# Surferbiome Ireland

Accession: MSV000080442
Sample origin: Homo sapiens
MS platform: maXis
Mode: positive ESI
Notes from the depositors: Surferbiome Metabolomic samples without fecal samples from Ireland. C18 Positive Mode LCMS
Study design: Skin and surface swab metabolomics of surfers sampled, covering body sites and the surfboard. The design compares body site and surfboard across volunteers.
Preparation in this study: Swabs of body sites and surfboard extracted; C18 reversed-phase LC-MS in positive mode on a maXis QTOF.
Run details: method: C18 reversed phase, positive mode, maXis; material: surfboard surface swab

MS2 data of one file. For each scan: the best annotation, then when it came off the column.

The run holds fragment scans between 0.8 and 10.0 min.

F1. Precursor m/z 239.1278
over 50%	105.0329 [C7H5O+],163.0755 [C10H11O2+]
15 to 50%	164.0801,239.1275 [C13H19O4+ precursor]
up to 15%	82.0653,85.1020 [C6H13+],96.9922 [C4HO3+],117.0890,153.0907 [C9H13O2+],163.1059
F2. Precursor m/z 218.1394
over 50%	183.1018 [C10H15O3+]
15 to 50%	201.1121 [C10H17O4+]
up to 15%	99.0437 [C5H7O2+],137.0965 [C9H13O+],141.0910 [C8H13O2+],165.0923,184.1034,185.0821,199.0944,218.1369 [C10H20NO4+ precursor]
F3. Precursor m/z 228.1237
over 50%	149.0606 [C9H9O2+]
15 to 50%	105.0333 [C7H5O+],211.0972 [C11H15O4+]
up to 15%	150.0628,212.1004
F4. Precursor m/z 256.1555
over 50%	163.0760 [C10H11O2+]
15 to 50%	105.0331 [C7H5O+],239.1282 [C13H19O4+]
up to 15%	164.0802
F5. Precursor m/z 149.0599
over 50%	149.0602 [C9H9O2+ precursor]
15 to 50%	105.0326 [C7H5O+]
up to 15%	75.0234,98.9714,106.0434,107.0535,107.0872,113.0639,121.0285 [C7H5O2+],124.9836
F6. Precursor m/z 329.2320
over 50%	149.0597 [C9H9O2+],293.2107 [C18H29O3+],311.2210 [C18H31O4+]
15 to 50%	123.0803 [C8H11O+],157.1237,167.1066 [C10H15O2+],193.1238,211.1328 [C12H19O3+],212.1335,295.2285
F7. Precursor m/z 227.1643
over 50%	209.1531 [C13H21O2+]
15 to 50%	123.0791,151.1116 [C10H15O+],227.1617 [C13H23O3+ precursor]
up to 15%	105.0331 [C7H5O+],149.0585,153.0896,191.1422 [C13H19O+],210.1597,211.0964
F8. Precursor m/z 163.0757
over 50%	105.0336 [C7H5O+],163.0762 [C10H11O2+ precursor]
15 to 50%	93.0684,144.0071
up to 15%	81.0331 [C5H5O+],84.9591,106.0123,106.0356,123.0690,145.0611
F9. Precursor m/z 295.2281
over 50%	277.2168 [C18H29O2+],295.2273 [C18H31O3+ precursor]
15 to 50%	99.0802 [C6H11O+],107.0851 [C8H11+],109.1004 [C8H13+],125.0955 [C8H13O+],151.1125 [C10H15O+],189.1127,259.2039,278.2182
F10. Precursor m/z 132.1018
over 50%	86.0969 [C5H12N+],132.1010 [C6H14NO2+ precursor]
up to 15%	86.0692,104.0746,114.9658,129.9546
F11. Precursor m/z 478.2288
over 50%	115.0388 [C5H7O3+],133.0495 [C5H9O4+]
15 to 50%	107.0484 [C7H7O+],149.0603 [C9H9O2+],149.0978,150.0760 [C5H12NO4+],259.0821 [C11H15O7+],275.1287,295.1012 [C11H19O9+],476.3057
F12. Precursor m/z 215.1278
over 50%	109.1010 [C8H13+],133.1012 [C10H13+],151.1115 [C10H15O+],215.1272 [C11H19O4+ precursor]
15 to 50%	93.0681,107.0863 [C8H11+],134.1047,152.1156,169.1206,197.1205

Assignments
F1 (239.1278): Likely formula C13H18O4 ([M+H]+, ion C13H19O4+). Class: Benzene and substituted derivatives. Estimated probability 0.98. Observed at 5.2 min.
Possible structures for C13H18O4 [M+H]+ (probability): 38% 1-(2-hydroxypropoxy)propan-2-yl benzoate, CC(O)COCC(C)OC(=O)c1ccccc1; 8% 1-(1-hydroxypropan-2-yloxy)propan-2-yl benzoate, CC(CO)OCC(C)OC(=O)c1ccccc1; 54% something else
F2 (218.1394): Likely formula C10H16O4 ([M+NH4]+, ion C10H20NO4+). Observed at 2.1 min.
Possible structures for C10H16O4 [M+NH4]+ (probability): 32% 6,9-dioxo-decanoic acid, CC(=O)CCC(=O)CCCCC(=O)O; 5% 2-[1-(carboxymethyl)cyclohexyl]acetic acid, O=C(O)CC1(CC(=O)O)CCCCC1; 63% something else
F3 (228.1237): Composition C11H18NO4+; not identified further. Class: Benzene and substituted derivatives. Observed at 3.3 min.
F4 (256.1555): Likely formula C13H18O4 ([M+NH4]+, ion C13H22NO4+). Class: Benzene and substituted derivatives. Observed at 4.1 min.
Possible structures for C13H18O4 [M+NH4]+ (probability): 28% 1-(2-hydroxypropoxy)propan-2-yl benzoate, CC(O)COCC(C)OC(=O)c1ccccc1; 9% 1-(1-hydroxypropan-2-yloxy)propan-2-yl benzoate, CC(CO)OCC(C)OC(=O)c1ccccc1; 7% 2-(2-hydroxypropoxy)propyl benzoate, CC(O)COC(C)COC(=O)c1ccccc1; 3% 2-(1-hydroxypropan-2-yloxy)propyl benzoate, CC(CO)OC(C)COC(=O)c1ccccc1; 53% something else
F5 (149.0599): Composition C9H9O2+; not identified further. Possibly formed in the source. Observed at 1.4 min.
F6 (329.2320): Composition C18H33O5+; not identified further. Observed at 4.5 min.
F7 (227.1643): Likely formula C13H22O3 ([M+H]+, ion C13H23O3+). Observed at 2.7 min.
F8 (163.0757): Composition C10H11O2+; not identified further. Possibly formed in the source. Estimated probability 1.00. Observed at 5.3 min.
F9 (295.2281): Composition C18H31O3+; not identified further. Observed at 4.2 min.
F10 (132.1018): Likely formula C6H13NO2 ([M+H]+, ion C6H14NO2+). Class: Carboxylic acids and derivatives. Observed at 2.8 min.
Possible structures for C6H13NO2 [M+H]+ (probability): 17% Isoleucine, CCC(C)C(N)C(=O)O; 4% Leucine, CC(C)CC(N)C(=O)O; 79% something else
F11 (478.2288): Composition C21H36NO11+; not identified further. Estimated probability 1.00. Observed at 2.6 min.
F12 (215.1278): Composition C11H19O4+; not identified further. Observed at 3.8 min.
